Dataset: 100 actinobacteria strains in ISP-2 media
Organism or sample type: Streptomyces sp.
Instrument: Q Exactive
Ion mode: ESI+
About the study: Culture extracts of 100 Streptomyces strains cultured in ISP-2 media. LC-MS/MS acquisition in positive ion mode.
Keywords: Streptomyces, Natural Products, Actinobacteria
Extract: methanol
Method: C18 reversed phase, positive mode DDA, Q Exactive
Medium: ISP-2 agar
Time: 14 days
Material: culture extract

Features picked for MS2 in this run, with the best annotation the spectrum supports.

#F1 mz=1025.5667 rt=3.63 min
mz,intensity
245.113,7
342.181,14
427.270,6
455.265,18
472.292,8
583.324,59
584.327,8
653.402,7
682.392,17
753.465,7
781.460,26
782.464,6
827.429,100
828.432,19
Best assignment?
No annotation.

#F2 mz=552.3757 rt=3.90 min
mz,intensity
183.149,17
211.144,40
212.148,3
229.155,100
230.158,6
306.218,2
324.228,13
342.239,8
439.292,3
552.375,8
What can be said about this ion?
Ion C28H50N5O6+, likely [M+H]+ of C28H49N5O6; structure open. Class: Carboxylic acids and derivatives.
Peak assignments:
  552.375 C28H50N5O6+ precursor
  342.239 C17H32N3O4+
  324.228 C17H30N3O3+
  229.155 C11H21N2O3+
  211.144 C11H19N2O2+
  183.149 C10H19N2O+
Chance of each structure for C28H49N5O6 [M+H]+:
  CC(C)CC(N)C(=O)N1CCCC1C(=O)NC(CC(C)C)C(=O)N1CCCC1C(=O)NC(CC(C)C)C(=O)O: 0.33
  CCC(C)C(N)C(=O)N1CCCC1C(=O)NC(C(=O)N1CCCC1C(=O)NC(C(=O)O)C(C)CC)C(C)CC (in silico): 0.10
  other: 0.57

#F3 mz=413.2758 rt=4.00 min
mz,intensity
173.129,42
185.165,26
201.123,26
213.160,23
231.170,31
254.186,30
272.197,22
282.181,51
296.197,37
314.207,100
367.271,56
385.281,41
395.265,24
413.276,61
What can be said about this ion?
Ion C20H37N4O5+, likely [M+H]+ of C20H36N4O5; structure open. Class: Carboxylic acids and derivatives.
Peak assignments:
  413.276 C20H37N4O5+ precursor
  395.265 C20H35N4O4+ loss of H2O
  385.281 C19H37N4O4+ loss of CO
  367.271 C19H35N4O3+ loss of CH2O2
  314.207 C15H28N3O4+ loss of C5H9NO
  296.197 C15H26N3O3+ loss of C5H11NO2
  282.181 C14H24N3O3+ loss of C6H13NO2
  272.197 C13H26N3O3+ loss of C7H11NO2
  254.186 C13H24N3O2+ loss of C7H13NO3
  231.170 C11H23N2O3+ loss of C9H14N2O2
  213.160 C11H21N2O2+
  201.123 C9H17N2O3+
  185.165 C10H21N2O+
  173.129 C8H17N2O2+

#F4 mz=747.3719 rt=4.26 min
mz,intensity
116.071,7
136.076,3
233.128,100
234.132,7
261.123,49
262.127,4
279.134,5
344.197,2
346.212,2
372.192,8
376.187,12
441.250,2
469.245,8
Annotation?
Ion C39H51N6O9+, likely [M+H]+ of C39H50N6O9; structure open. Class: Polypeptides.
Peak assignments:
  376.187 C19H26N3O5+
  372.192 C20H26N3O4+
  261.123 C14H17N2O3+
  233.128 C13H17N2O2+
  116.071 C5H10NO2+

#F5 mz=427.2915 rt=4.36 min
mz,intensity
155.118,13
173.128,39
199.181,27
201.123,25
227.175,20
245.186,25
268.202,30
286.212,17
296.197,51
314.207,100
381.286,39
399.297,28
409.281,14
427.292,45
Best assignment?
Ion C21H39N4O5+, likely [M+H]+ of C21H38N4O5; structure open.
Peak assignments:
  427.292 C21H39N4O5+ precursor
  409.281 C21H37N4O4+ loss of H2O
  399.297 C20H39N4O4+ loss of CO
  381.286 C20H37N4O3+ loss of CH2O2
  314.207 C15H28N3O4+ loss of C6H11NO
  296.197 C15H26N3O3+ loss of C6H13NO2
  286.212 C14H28N3O3+ loss of C7H11NO2
  268.202 C14H26N3O2+ loss of C7H13NO3
  245.186 C12H25N2O3+ loss of C9H14N2O2
  227.175 C12H23N2O2+
  201.123 C9H17N2O3+
  199.181 C11H23N2O+
  173.128 C8H17N2O2+
  155.118 C8H15N2O+

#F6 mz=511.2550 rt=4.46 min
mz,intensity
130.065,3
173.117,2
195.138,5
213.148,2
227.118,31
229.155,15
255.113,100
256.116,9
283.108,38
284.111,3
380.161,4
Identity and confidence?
Ion C27H35N4O6+, likely [M+H]+ of C27H34N4O6; structure open.
Peak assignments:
  283.108 C16H15N2O3+
  255.113 C15H15N2O2+
  229.155 C11H21N2O3+
  227.118 C14H15N2O+
  195.138 C12H19O2+

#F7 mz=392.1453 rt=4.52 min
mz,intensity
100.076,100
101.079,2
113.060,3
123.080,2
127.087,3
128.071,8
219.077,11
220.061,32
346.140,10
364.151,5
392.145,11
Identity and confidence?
Ion C18H22N3O7+, likely [M+H]+ of C18H21N3O7; structure open.
Peak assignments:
  392.145 C18H22N3O7+ precursor
  364.151 C17H22N3O6+ loss of CO
  346.140 C17H20N3O5+ loss of CH2O2
  220.061 C11H10NO4+ loss of C7H12N2O3
  219.077 C11H11N2O3+ loss of C7H11NO4
  128.071 C6H10NO2+
  100.076 C5H10NO+
Chance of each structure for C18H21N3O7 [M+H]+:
  Cc1oc(-c2ccccc2O)nc1C(=O)NC(CCCCN(O)C=O)C(=O)O (in silico): 0.13
  other: 0.87

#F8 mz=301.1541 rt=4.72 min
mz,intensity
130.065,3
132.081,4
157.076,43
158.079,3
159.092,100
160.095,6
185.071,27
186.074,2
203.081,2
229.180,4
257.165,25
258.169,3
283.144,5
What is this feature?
Ion C17H21N2O3+, likely [M+H]+ of C17H20N2O3; structure open.
Peak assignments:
  283.144 C17H19N2O2+ loss of H2O
  257.165 C16H21N2O+ loss of CO2
  185.071 C11H9N2O+ loss of C6H12O2
  159.092 C10H11N2+ loss of C7H10O3
  157.076 C10H9N2+ loss of C7H12O3

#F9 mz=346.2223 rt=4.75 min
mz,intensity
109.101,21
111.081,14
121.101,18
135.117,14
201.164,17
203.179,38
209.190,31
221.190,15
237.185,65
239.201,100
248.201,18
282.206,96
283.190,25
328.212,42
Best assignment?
Ion C17H32NO6+, likely [M+H]+ of C17H31NO6; structure open.
Peak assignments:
  328.212 C17H30NO5+ loss of H2O
  283.190 C16H27O4+ loss of CH5NO2
  282.206 C16H28NO3+ loss of CH2O2 + H2O
  248.201 C16H26NO+ loss of CH6O5
  239.201 C15H27O2+ loss of C2H5NO4
  237.185 C15H25O2+ loss of C2H7NO4
  221.190 C15H25O+ loss of C2H7NO5
  209.190 C14H25O+ loss of C3H7NO5
  203.179 C15H23+ loss of C2H9NO6
  201.164 C15H21+ loss of C2H11NO6
  135.117 C10H15+
  121.101 C9H13+
  111.081 C7H11O+
  109.101 C8H13+
Chance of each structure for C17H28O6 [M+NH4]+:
  CCCCCCCCCCC(C(=O)O)C1(C(=O)O)CCC(=O)O1: 0.12
  other: 0.88

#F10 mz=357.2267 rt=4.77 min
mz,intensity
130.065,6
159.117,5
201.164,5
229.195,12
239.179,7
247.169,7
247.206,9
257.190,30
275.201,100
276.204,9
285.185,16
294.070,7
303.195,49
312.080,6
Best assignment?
Ion C19H33O6+, likely [M+H]+ of C19H32O6; structure open.
Peak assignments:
  303.195 C19H27O3+ loss of 3 H2O
  285.185 C19H25O2+ loss of H8O4
  275.201 C18H27O2+ loss of CH6O4
  257.190 C18H25O+ loss of CH8O5
  247.206 C17H27O+ loss of C2H6O5
  247.169 C16H23O2+ loss of C3H10O4
  239.179 C18H23+ loss of CH10O6
  229.195 C17H25+ loss of C2H8O6
  159.117 C12H15+ loss of C7H18O6

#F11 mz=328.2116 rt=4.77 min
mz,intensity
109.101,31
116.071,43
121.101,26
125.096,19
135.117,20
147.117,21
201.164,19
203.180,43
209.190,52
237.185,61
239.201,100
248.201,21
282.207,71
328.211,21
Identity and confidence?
Composition C17H30NO5+; not identified further. Co-elutes with F9, which gives this ion as a fragment: possibly formed in the source.
Peak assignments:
  328.211 C17H30NO5+ precursor
  282.207 C16H28NO3+ loss of CH2O2
  248.201 C16H26NO+ loss of CH4O4
  239.201 C15H27O2+ loss of C2H3NO3
  237.185 C15H25O2+ loss of C2H5NO3
  209.190 C14H25O+ loss of C3H5NO4
  203.180 C15H23+ loss of C2H7NO5
  201.164 C15H21+ loss of C2H9NO5
  147.117 C11H15+ loss of C6H15NO5
  135.117 C10H15+ loss of C7H15NO5
  125.096 C8H13O+
  121.101 C9H13+
  116.071 C5H10NO2+
  109.101 C8H13+

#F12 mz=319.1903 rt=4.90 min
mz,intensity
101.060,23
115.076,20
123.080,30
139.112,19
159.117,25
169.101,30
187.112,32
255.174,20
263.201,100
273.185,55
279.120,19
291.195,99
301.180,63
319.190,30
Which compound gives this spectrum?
Composition C19H27O4+; not identified further.
Peak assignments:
  319.190 C19H27O4+ precursor
  301.180 C19H25O3+ loss of H2O
  291.195 C18H27O3+ loss of CO
  273.185 C18H25O2+ loss of CH2O2
  263.201 C17H27O2+ loss of C2O2
  255.174 C18H23O+ loss of CH2O2 + H2O
  187.112 C13H15O+ loss of C6H12O3
  169.101 C13H13+ loss of C6H14O4
  159.117 C12H15+ loss of C7H12O4
  139.112 C9H15O+ loss of C10H12O3
  123.080 C8H11O+ loss of C11H16O3
  115.076 C6H11O2+
  101.060 C5H9O2+
